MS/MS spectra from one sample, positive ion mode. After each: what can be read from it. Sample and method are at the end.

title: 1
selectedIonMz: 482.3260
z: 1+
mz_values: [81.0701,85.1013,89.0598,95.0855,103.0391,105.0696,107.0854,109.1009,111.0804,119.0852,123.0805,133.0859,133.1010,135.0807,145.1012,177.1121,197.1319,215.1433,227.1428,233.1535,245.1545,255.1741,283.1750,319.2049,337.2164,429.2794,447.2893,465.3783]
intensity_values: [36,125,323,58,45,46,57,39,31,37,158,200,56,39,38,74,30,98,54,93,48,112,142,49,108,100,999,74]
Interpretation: Ion C30H44NO4+, likely [M+NH4]+ of C30H40O4; structure open. (p = 0.97). RT 643 s.
Peak formulas, by exact mass: 447.2893 = C30H39O3+ (loss of H2O + NH3) | 429.2794 = C30H37O2+ (loss of 2 H2O + NH3) | 337.2164 = C23H29O2+ | 319.2049 = C23H27O+ | 255.1741 = C18H23O+ | 245.1545 = C16H21O2+ | 233.1535 = C15H21O2+ | 227.1428 = C16H19O+ | 215.1433 = C15H19O+ | 123.0805 = C8H11O+ | 107.0854 = C8H11+ | 105.0696 = C8H9+ | 103.0391 = C4H7O3+ | 95.0855 = C7H11+ | 85.1013 = C6H13+

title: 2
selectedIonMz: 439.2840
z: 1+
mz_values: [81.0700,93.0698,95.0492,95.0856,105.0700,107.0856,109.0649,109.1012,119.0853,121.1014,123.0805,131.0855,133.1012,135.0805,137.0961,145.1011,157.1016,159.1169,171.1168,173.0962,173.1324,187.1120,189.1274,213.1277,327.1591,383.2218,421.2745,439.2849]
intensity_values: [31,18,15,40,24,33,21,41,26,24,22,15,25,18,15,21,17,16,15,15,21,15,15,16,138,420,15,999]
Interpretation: Ion C28H39O4+, likely [M+H]+ of C28H38O4; structure open. (p = 0.84). RT 625 s.
Peak formulas, by exact mass: 439.2849 = C28H39O4+ (precursor) | 383.2218 = C24H31O4+ (loss of C4H8) | 327.1591 = C20H23O4+ | 173.1324 = C13H17+ | 157.1016 = C12H13+ | 135.0805 = C9H11O+ | 123.0805 = C8H11O+ | 121.1014 = C9H13+ | 119.0853 = C9H11+ | 109.1012 = C8H13+ | 109.0649 = C7H9O+ | 107.0856 = C8H11+ | 105.0700 = C8H9+ | 95.0856 = C7H11+ | 93.0698 = C7H9+ | 81.0700 = C6H9+

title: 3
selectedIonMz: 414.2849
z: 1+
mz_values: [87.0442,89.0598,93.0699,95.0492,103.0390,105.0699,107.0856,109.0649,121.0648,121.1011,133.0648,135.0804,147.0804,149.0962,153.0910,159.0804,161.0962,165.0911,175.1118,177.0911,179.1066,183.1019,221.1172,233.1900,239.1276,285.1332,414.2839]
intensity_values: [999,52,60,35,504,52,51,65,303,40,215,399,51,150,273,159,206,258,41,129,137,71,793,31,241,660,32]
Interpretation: Ion formula C22H40NO6+; adduct and structure open. (p = 0.93). RT 618 s.
Peak formulas, by exact mass: 414.2839 = C22H40NO6+ (precursor) | 285.1332 = C14H21O6+ | 239.1276 = C13H19O4+ | 221.1172 = C13H17O3+ | 183.1019 = C10H15O3+ | 179.1066 = C11H15O2+ | 177.0911 = C11H13O2+ | 175.1118 = C12H15O+ | 165.0911 = C10H13O2+ | 161.0962 = C11H13O+ | 159.0804 = C11H11O+ | 153.0910 = C9H13O2+ | 149.0962 = C10H13O+ | 147.0804 = C10H11O+ | 135.0804 = C9H11O+ | 133.0648 = C9H9O+ | 121.1011 = C9H13+ | 121.0648 = C8H9O+ | 109.0649 = C7H9O+ | 107.0856 = C8H11+ | 105.0699 = C8H9+ | 103.0390 = C4H7O3+ | 93.0699 = C7H9+ | 87.0442 = C4H7O2+

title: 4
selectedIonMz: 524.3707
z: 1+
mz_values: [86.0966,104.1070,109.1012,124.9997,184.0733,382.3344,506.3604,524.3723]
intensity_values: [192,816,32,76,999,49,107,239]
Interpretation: [M+H]+ of LPC 18:0, C26H54NO7P (rule-based lipid annotation). RT 636 s.
Peak formulas, by exact mass: 524.3723 = C26H55NO7P+ (precursor) | 506.3604 = C26H53NO6P+ (loss of H2O) | 184.0733 = C5H15NO4P+ | 124.9997 = C2H6O4P+ | 104.1070 = C5H14NO+ | 86.0966 = C5H12N+

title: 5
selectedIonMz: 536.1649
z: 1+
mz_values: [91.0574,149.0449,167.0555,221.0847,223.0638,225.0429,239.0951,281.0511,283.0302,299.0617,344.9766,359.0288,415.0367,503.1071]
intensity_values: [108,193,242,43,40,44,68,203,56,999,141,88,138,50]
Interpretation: Unknown. RT 706 s.

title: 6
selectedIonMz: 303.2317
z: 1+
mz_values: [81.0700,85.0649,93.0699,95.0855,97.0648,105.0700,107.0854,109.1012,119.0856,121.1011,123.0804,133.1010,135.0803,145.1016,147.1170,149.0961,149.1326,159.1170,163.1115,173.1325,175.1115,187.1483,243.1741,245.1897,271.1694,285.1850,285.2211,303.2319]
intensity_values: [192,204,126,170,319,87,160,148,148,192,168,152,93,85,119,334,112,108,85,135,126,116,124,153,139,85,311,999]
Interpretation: Ion formula C20H31O2+; adduct and structure open. (p = 1.00). RT 627 s.
Peak formulas, by exact mass: 303.2319 = C20H31O2+ (precursor) | 285.2211 = C20H29O+ (loss of H2O) | 245.1897 = C17H25O+ (loss of C3H6O) | 243.1741 = C17H23O+ (loss of C3H8O) | 187.1483 = C14H19+ | 175.1115 = C12H15O+ | 173.1325 = C13H17+ | 163.1115 = C11H15O+ | 159.1170 = C12H15+ | 149.1326 = C11H17+ | 149.0961 = C10H13O+ | 147.1170 = C11H15+ | 135.0803 = C9H11O+ | 123.0804 = C8H11O+ | 121.1011 = C9H13+ | 119.0856 = C9H11+ | 109.1012 = C8H13+ | 107.0854 = C8H11+ | 105.0700 = C8H9+ | 97.0648 = C6H9O+ | 95.0855 = C7H11+ | 93.0699 = C7H9+ | 85.0649 = C5H9O+ | 81.0700 = C6H9+

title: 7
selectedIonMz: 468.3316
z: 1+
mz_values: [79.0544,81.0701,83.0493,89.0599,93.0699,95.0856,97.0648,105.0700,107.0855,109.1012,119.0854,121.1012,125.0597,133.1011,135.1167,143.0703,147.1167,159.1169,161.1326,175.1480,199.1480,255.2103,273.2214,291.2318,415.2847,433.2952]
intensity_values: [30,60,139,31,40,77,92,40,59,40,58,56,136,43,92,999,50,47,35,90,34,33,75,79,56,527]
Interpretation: Ion formula C26H46NO6+; adduct and structure open. (p = 0.99). RT 650 s.
Peak formulas, by exact mass: 433.2952 = C26H41O5+ (loss of H2O + NH3) | 415.2847 = C26H39O4+ (loss of 2 H2O + NH3) | 291.2318 = C19H31O2+ | 273.2214 = C19H29O+ | 175.1480 = C13H19+ | 159.1169 = C12H15+ | 147.1167 = C11H15+ | 143.0703 = C7H11O3+ | 135.1167 = C10H15+ | 125.0597 = C7H9O2+ | 121.1012 = C9H13+ | 119.0854 = C9H11+ | 107.0855 = C8H11+ | 97.0648 = C6H9O+ | 95.0856 = C7H11+ | 83.0493 = C5H7O+ | 81.0701 = C6H9+

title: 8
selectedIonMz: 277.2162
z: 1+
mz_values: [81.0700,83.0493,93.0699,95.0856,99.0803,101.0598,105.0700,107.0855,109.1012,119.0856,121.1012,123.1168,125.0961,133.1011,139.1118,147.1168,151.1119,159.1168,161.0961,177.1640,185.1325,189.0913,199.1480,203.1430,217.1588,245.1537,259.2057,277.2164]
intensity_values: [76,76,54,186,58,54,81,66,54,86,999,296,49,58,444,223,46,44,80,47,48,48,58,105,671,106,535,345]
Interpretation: Ion formula C18H29O2+; adduct and structure open. (p = 1.00). RT 614 s.
Peak formulas, by exact mass: 277.2164 = C18H29O2+ (precursor) | 259.2057 = C18H27O+ (loss of H2O) | 217.1588 = C15H21O+ (loss of C3H8O) | 203.1430 = C14H19O+ (loss of C4H10O) | 199.1480 = C15H19+ (loss of C3H10O2) | 177.1640 = C13H21+ | 161.0961 = C11H13O+ | 159.1168 = C12H15+ | 151.1119 = C10H15O+ | 147.1168 = C11H15+ | 139.1118 = C9H15O+ | 125.0961 = C8H13O+ | 123.1168 = C9H15+ | 121.1012 = C9H13+ | 119.0856 = C9H11+ | 109.1012 = C8H13+ | 107.0855 = C8H11+ | 105.0700 = C8H9+ | 101.0598 = C5H9O2+ | 99.0803 = C6H11O+ | 95.0856 = C7H11+ | 93.0699 = C7H9+ | 83.0493 = C5H7O+ | 81.0700 = C6H9+

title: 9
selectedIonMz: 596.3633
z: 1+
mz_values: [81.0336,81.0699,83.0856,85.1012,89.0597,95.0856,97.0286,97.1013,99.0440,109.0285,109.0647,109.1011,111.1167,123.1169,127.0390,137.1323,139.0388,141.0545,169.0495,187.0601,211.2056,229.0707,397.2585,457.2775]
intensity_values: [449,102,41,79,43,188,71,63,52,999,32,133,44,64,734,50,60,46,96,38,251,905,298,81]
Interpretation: Ion C28H54NO12+, likely [M+NH4]+ of C28H50O12; structure open. Class: Saccharolipids. (p = 0.99). RT 627 s.
Ranked candidates for C28H50O12 [M+NH4]+: 0.07 Ustilipid F3, CCCCCCCCCCCCCC(=O)OC1C(OC(C)=O)C(CO)OC(OCC(O)C(O)CO)C1OC(C)=O | 0.03 CCCCCCCCCCCCCC(=O)OC1C(O)C(COC(C)=O)OC(OCC(O)C(O)CO)C1OC(C)=O (in silico) | 0.90 not listed
Peak formulas, by exact mass: 229.0707 = C10H13O6+ | 211.2056 = C14H27O+ | 169.0495 = C8H9O4+ | 141.0545 = C7H9O3+ | 139.0388 = C7H7O3+ | 137.1323 = C10H17+ | 127.0390 = C6H7O3+ | 123.1169 = C9H15+ | 111.1167 = C8H15+ | 109.1011 = C8H13+ | 109.0285 = C6H5O2+ | 99.0440 = C5H7O2+ | 97.1013 = C7H13+ | 97.0286 = C5H5O2+ | 95.0856 = C7H11+ | 89.0597 = C4H9O2+ | 85.1012 = C6H13+ | 83.0856 = C6H11+ | 81.0699 = C6H9+ | 81.0336 = C5H5O+

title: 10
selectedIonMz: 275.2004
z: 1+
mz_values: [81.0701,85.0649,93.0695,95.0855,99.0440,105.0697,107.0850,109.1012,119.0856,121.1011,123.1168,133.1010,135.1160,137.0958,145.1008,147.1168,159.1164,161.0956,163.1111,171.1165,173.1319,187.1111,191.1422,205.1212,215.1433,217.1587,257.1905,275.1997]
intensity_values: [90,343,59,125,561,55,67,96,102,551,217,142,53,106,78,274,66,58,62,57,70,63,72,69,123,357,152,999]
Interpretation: Ion formula C18H27O2+; adduct and structure open. (p = 1.00). RT 631 s.
Peak formulas, by exact mass: 275.1997 = C18H27O2+ (precursor) | 257.1905 = C18H25O+ (loss of H2O) | 217.1587 = C15H21O+ (loss of C3H6O) | 215.1433 = C15H19O+ (loss of C3H8O) | 191.1422 = C13H19O+ (loss of C5H8O) | 187.1111 = C13H15O+ (loss of C5H12O) | 173.1319 = C13H17+ | 171.1165 = C13H15+ | 163.1111 = C11H15O+ | 161.0956 = C11H13O+ | 159.1164 = C12H15+ | 147.1168 = C11H15+ | 137.0958 = C9H13O+ | 135.1160 = C10H15+ | 123.1168 = C9H15+ | 121.1011 = C9H13+ | 119.0856 = C9H11+ | 109.1012 = C8H13+ | 107.0850 = C8H11+ | 105.0697 = C8H9+ | 99.0440 = C5H7O2+ | 95.0855 = C7H11+ | 93.0695 = C7H9+ | 85.0649 = C5H9O+ | 81.0701 = C6H9+

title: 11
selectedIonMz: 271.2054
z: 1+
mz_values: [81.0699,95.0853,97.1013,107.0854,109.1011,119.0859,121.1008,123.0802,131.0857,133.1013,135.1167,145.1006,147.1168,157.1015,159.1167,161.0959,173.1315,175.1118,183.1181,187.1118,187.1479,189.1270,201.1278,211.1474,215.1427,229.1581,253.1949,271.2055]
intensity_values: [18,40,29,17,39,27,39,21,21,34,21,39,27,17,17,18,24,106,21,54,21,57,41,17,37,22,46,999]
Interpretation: Ion formula C19H27O+; adduct and structure open. (p = 1.00). RT 653 s.
Peak formulas, by exact mass: 271.2055 = C19H27O+ (precursor) | 253.1949 = C19H25+ (loss of H2O) | 229.1581 = C16H21O+ (loss of C3H6) | 215.1427 = C15H19O+ (loss of C4H8) | 211.1474 = C16H19+ (loss of C3H8O) | 201.1278 = C14H17O+ (loss of C5H10) | 189.1270 = C13H17O+ (loss of C6H10) | 187.1479 = C14H19+ (loss of C5H8O) | 187.1118 = C13H15O+ (loss of C6H12) | 175.1118 = C12H15O+ (loss of C7H12) | 161.0959 = C11H13O+ | 159.1167 = C12H15+ | 157.1015 = C12H13+ | 147.1168 = C11H15+ | 135.1167 = C10H15+ | 131.0857 = C10H11+ | 123.0802 = C8H11O+ | 121.1008 = C9H13+ | 119.0859 = C9H11+ | 109.1011 = C8H13+ | 107.0854 = C8H11+ | 97.1013 = C7H13+ | 95.0853 = C7H11+ | 81.0699 = C6H9+

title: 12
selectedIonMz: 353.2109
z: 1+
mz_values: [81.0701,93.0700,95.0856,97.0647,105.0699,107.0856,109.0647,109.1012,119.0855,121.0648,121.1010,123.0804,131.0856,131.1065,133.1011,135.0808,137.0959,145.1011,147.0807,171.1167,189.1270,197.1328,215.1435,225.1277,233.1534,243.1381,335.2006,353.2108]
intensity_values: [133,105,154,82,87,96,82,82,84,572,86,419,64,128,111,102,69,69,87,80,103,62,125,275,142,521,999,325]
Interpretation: Ion formula C23H29O3+; adduct and structure open. (p = 0.99). RT 633 s.
Peak formulas, by exact mass: 353.2108 = C23H29O3+ (precursor) | 335.2006 = C23H27O2+ (loss of H2O) | 243.1381 = C16H19O2+ | 233.1534 = C15H21O2+ | 225.1277 = C16H17O+ | 215.1435 = C15H19O+ | 197.1328 = C15H17+ | 189.1270 = C13H17O+ | 171.1167 = C13H15+ | 147.0807 = C10H11O+ | 137.0959 = C9H13O+ | 135.0808 = C9H11O+ | 131.1065 = C7H15O2+ | 131.0856 = C10H11+ | 123.0804 = C8H11O+ | 121.1010 = C9H13+ | 121.0648 = C8H9O+ | 119.0855 = C9H11+ | 109.1012 = C8H13+ | 109.0647 = C7H9O+ | 107.0856 = C8H11+ | 105.0699 = C8H9+ | 97.0647 = C6H9O+ | 95.0856 = C7H11+ | 93.0700 = C7H9+ | 81.0701 = C6H9+

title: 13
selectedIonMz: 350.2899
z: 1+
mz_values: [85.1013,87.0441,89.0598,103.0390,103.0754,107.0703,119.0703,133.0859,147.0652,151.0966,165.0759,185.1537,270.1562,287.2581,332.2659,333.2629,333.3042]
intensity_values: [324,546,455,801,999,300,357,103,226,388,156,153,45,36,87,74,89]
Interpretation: Ion C18H40NO5+, likely [M+NH4]+ of C18H36O5; structure open. (p = 0.98). RT 644 s.
Peak formulas, by exact mass: 333.2629 = C18H37O5+ (loss of NH3) | 185.1537 = C11H21O2+ | 165.0759 = C6H13O5+ | 151.0966 = C6H15O4+ | 147.0652 = C6H11O4+ | 119.0703 = C5H11O3+ | 107.0703 = C4H11O3+ | 103.0754 = C5H11O2+ | 103.0390 = C4H7O3+ | 87.0441 = C4H7O2+ | 85.1013 = C6H13+

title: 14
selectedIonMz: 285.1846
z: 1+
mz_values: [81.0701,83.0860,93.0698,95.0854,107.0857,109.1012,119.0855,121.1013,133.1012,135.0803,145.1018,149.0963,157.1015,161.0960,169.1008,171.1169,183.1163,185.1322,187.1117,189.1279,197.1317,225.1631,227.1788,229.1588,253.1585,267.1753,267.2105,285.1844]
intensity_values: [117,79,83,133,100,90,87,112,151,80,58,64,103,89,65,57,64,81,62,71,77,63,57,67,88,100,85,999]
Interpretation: Ion formula C19H25O2+; adduct and structure open. (p = 0.99). RT 643 s.
Peak formulas, by exact mass: 285.1844 = C19H25O2+ (precursor) | 267.1753 = C19H23O+ (loss of H2O) | 253.1585 = C18H21O+ (loss of CH4O) | 229.1588 = C16H21O+ (loss of C3H4O) | 227.1788 = C17H23+ (loss of C2H2O2) | 225.1631 = C17H21+ (loss of C2H4O2) | 197.1317 = C15H17+ (loss of C4H8O2) | 189.1279 = C13H17O+ (loss of C6H8O) | 187.1117 = C13H15O+ (loss of C6H10O) | 185.1322 = C14H17+ | 183.1163 = C14H15+ | 171.1169 = C13H15+ | 169.1008 = C13H13+ | 161.0960 = C11H13O+ | 157.1015 = C12H13+ | 149.0963 = C10H13O+ | 135.0803 = C9H11O+ | 121.1013 = C9H13+ | 119.0855 = C9H11+ | 109.1012 = C8H13+ | 107.0857 = C8H11+ | 95.0854 = C7H11+ | 93.0698 = C7H9+ | 83.0860 = C6H11+ | 81.0701 = C6H9+

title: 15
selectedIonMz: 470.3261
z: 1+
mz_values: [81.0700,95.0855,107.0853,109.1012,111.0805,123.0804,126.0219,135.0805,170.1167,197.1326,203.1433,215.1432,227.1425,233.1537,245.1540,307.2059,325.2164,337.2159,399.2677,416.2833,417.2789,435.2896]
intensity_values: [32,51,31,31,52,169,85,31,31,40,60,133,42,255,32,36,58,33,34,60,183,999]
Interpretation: Ion C29H44NO4+, likely [M+NH4]+ of C29H40O4; structure open. (p = 0.99). RT 638 s.
Peak formulas, by exact mass: 435.2896 = C29H39O3+ (loss of H2O + NH3) | 417.2789 = C29H37O2+ (loss of 2 H2O + NH3) | 325.2164 = C22H29O2+ | 233.1537 = C15H21O2+ | 227.1425 = C16H19O+ | 215.1432 = C15H19O+ | 203.1433 = C14H19O+ | 197.1326 = C15H17+ | 123.0804 = C8H11O+ | 111.0805 = C7H11O+ | 95.0855 = C7H11+

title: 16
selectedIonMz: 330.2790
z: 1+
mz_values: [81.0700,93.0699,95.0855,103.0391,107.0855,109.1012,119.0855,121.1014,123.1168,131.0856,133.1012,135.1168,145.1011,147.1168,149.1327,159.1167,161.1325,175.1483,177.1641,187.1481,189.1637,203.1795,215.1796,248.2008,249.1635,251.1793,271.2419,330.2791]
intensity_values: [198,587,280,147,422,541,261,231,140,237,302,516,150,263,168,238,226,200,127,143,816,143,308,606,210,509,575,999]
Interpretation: Ion formula C22H36NO+; adduct and structure open. (p = 0.99). RT 646 s.
Peak formulas, by exact mass: 330.2791 = C22H36NO+ (precursor) | 271.2419 = C20H31+ (loss of C2H5NO) | 248.2008 = C16H26NO+ (loss of C6H10) | 215.1796 = C16H23+ | 203.1795 = C15H23+ | 189.1637 = C14H21+ | 187.1481 = C14H19+ | 177.1641 = C13H21+ | 175.1483 = C13H19+ | 161.1325 = C12H17+ | 159.1167 = C12H15+ | 149.1327 = C11H17+ | 147.1168 = C11H15+ | 135.1168 = C10H15+ | 131.0856 = C10H11+ | 123.1168 = C9H15+ | 121.1014 = C9H13+ | 119.0855 = C9H11+ | 109.1012 = C8H13+ | 107.0855 = C8H11+ | 95.0855 = C7H11+ | 93.0699 = C7H9+ | 81.0700 = C6H9+

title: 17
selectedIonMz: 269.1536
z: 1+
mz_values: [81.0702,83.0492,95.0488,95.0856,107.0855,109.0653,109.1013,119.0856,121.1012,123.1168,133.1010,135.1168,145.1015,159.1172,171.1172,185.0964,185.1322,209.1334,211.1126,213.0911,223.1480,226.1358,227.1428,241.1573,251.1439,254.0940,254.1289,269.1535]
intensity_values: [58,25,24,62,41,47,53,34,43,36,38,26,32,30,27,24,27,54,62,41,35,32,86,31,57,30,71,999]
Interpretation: Ion formula C18H21O2+; adduct and structure open. (p = 0.99). RT 619 s.
Peak formulas, by exact mass: 269.1535 = C18H21O2+ (precursor) | 251.1439 = C18H19O+ (loss of H2O) | 227.1428 = C16H19O+ (loss of C2H2O) | 226.1358 = C16H18O+• | 223.1480 = C17H19+ (loss of CH2O2) | 213.0911 = C14H13O2+ (loss of C4H8) | 211.1126 = C15H15O+ (loss of C3H6O) | 209.1334 = C16H17+ (loss of C2H4O2) | 185.1322 = C14H17+ (loss of C4H4O2) | 185.0964 = C13H13O+ (loss of C5H8O) | 171.1172 = C13H15+ (loss of C5H6O2) | 159.1172 = C12H15+ | 135.1168 = C10H15+ | 123.1168 = C9H15+ | 121.1012 = C9H13+ | 119.0856 = C9H11+ | 109.1013 = C8H13+ | 109.0653 = C7H9O+ | 107.0855 = C8H11+ | 95.0856 = C7H11+ | 95.0488 = C6H7O+ | 83.0492 = C5H7O+ | 81.0702 = C6H9+

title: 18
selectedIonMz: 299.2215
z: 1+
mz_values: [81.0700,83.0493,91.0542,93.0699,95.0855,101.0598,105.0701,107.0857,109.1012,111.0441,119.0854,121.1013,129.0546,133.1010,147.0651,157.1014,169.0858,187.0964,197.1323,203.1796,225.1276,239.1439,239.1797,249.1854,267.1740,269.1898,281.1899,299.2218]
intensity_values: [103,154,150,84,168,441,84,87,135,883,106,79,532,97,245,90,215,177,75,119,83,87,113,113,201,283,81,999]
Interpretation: Ion formula C17H31O4+; adduct and structure open. (p = 0.97). RT 612 s.
Peak formulas, by exact mass: 299.2218 = C17H31O4+ (precursor) | 249.1854 = C16H25O2+ (loss of CH6O2) | 203.1796 = C15H23+ (loss of C2H8O4) | 197.1323 = C15H17+ | 187.0964 = C9H15O4+ | 169.0858 = C9H13O3+ | 157.1014 = C12H13+ | 147.0651 = C6H11O4+ | 129.0546 = C6H9O3+ | 121.1013 = C9H13+ | 119.0854 = C9H11+ | 111.0441 = C6H7O2+ | 109.1012 = C8H13+ | 107.0857 = C8H11+ | 105.0701 = C8H9+ | 101.0598 = C5H9O2+ | 95.0855 = C7H11+ | 93.0699 = C7H9+ | 91.0542 = C7H7+ | 83.0493 = C5H7O+ | 81.0700 = C6H9+

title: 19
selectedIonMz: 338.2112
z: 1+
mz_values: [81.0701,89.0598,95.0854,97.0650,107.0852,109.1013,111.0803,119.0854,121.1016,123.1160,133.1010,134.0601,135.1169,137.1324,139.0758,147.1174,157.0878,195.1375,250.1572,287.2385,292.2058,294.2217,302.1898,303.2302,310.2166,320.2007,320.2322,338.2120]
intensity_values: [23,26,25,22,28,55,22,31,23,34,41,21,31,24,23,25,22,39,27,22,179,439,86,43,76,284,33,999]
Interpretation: Ion formula C22H28NO2+; adduct and structure open. (p = 1.00). RT 639 s.
Peak formulas, by exact mass: 338.2120 = C22H28NO2+ (precursor) | 320.2007 = C22H26NO+ (loss of H2O) | 310.2166 = C21H28NO+ (loss of CO) | 302.1898 = C22H24N+ (loss of 2 H2O) | 294.2217 = C21H28N+ (loss of CO2) | 292.2058 = C21H26N+ (loss of CH2O2) | 195.1375 = C12H19O2+ | 147.1174 = C11H15+ | 139.0758 = C8H11O2+ | 137.1324 = C10H17+ | 135.1169 = C10H15+ | 134.0601 = C8H8NO+ | 123.1160 = C9H15+ | 121.1016 = C9H13+ | 119.0854 = C9H11+ | 111.0803 = C7H11O+ | 109.1013 = C8H13+ | 107.0852 = C8H11+ | 97.0650 = C6H9O+ | 95.0854 = C7H11+ | 81.0701 = C6H9+

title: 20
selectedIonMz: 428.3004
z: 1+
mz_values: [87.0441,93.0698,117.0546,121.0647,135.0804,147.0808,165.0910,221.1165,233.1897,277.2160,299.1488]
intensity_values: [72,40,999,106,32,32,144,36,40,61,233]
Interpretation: Ion C23H42NO6+, likely [M+NH4]+ of C23H38O6; structure open. (p = 0.97). RT 641 s.
Ranked candidates for C23H38O6 [M+NH4]+: 0.20 COC(=O)COCCOCCOCCOc1ccc(C(C)(C)CC(C)(C)C)cc1 (in silico) | 0.04 CCCCCCCCc1ccc(OCCOCCOCCOCC(=O)OC)cc1 | 0.76 not listed
Peak formulas, by exact mass: 299.1488 = C15H23O6+ | 277.2160 = C18H29O2+ | 165.0910 = C10H13O2+ | 121.0647 = C8H9O+ | 117.0546 = C5H9O3+ | 87.0441 = C4H7O2+

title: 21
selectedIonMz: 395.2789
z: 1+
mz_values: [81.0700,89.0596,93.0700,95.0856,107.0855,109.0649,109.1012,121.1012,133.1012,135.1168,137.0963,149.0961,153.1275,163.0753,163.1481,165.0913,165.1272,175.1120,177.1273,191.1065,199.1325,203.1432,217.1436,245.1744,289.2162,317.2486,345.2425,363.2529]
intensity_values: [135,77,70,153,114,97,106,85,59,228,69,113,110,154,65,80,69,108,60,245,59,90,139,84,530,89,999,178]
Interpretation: Ion formula C23H39O5+; adduct and structure open. (p = 0.92). RT 643 s.
Peak formulas, by exact mass: 363.2529 = C22H35O4+ (loss of CH4O) | 345.2425 = C22H33O3+ (loss of CH6O2) | 289.2162 = C19H29O2+ | 245.1744 = C13H25O4+ | 217.1436 = C11H21O4+ | 203.1432 = C14H19O+ | 199.1325 = C11H19O3+ | 191.1065 = C12H15O2+ | 177.1273 = C12H17O+ | 175.1120 = C12H15O+ | 165.1272 = C11H17O+ | 165.0913 = C10H13O2+ | 163.1481 = C12H19+ | 163.0753 = C10H11O2+ | 153.1275 = C10H17O+ | 149.0961 = C10H13O+ | 137.0963 = C9H13O+ | 135.1168 = C10H15+ | 121.1012 = C9H13+ | 109.1012 = C8H13+ | 109.0649 = C7H9O+ | 107.0855 = C8H11+ | 95.0856 = C7H11+ | 93.0700 = C7H9+ | 81.0700 = C6H9+

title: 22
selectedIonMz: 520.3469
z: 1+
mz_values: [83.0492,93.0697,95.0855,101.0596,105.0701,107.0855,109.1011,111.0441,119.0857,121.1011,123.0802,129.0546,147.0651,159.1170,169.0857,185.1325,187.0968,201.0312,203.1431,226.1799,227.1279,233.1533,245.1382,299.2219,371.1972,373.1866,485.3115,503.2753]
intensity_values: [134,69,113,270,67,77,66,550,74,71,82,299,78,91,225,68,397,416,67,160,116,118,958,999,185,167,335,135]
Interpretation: Ion C26H50NO9+, likely [M+NH4]+ of C26H46O9; structure open. (p = 0.97). RT 635 s.
Peak formulas, by exact mass: 485.3115 = C26H45O8+ (loss of H2O + NH3) | 299.2219 = C17H31O4+ | 245.1382 = C12H21O5+ | 233.1533 = C15H21O2+ | 227.1279 = C12H19O4+ | 226.1799 = C13H24NO2+ | 203.1431 = C14H19O+ | 187.0968 = C9H15O4+ | 185.1325 = C14H17+ | 169.0857 = C9H13O3+ | 159.1170 = C12H15+ | 147.0651 = C6H11O4+ | 129.0546 = C6H9O3+ | 123.0802 = C8H11O+ | 121.1011 = C9H13+ | 119.0857 = C9H11+ | 111.0441 = C6H7O2+ | 109.1011 = C8H13+ | 107.0855 = C8H11+ | 105.0701 = C8H9+ | 101.0596 = C5H9O2+ | 95.0855 = C7H11+ | 93.0697 = C7H9+ | 83.0492 = C5H7O+

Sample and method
Source given for the study: Ocean Environmental Samples
Mass spectrometer: Q Exactive
Study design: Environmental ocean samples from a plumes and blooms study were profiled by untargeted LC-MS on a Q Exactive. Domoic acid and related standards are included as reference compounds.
Method: Q Exactive LC-MS
Title: 220420 PlumesBlooms EnvMetabOrbi
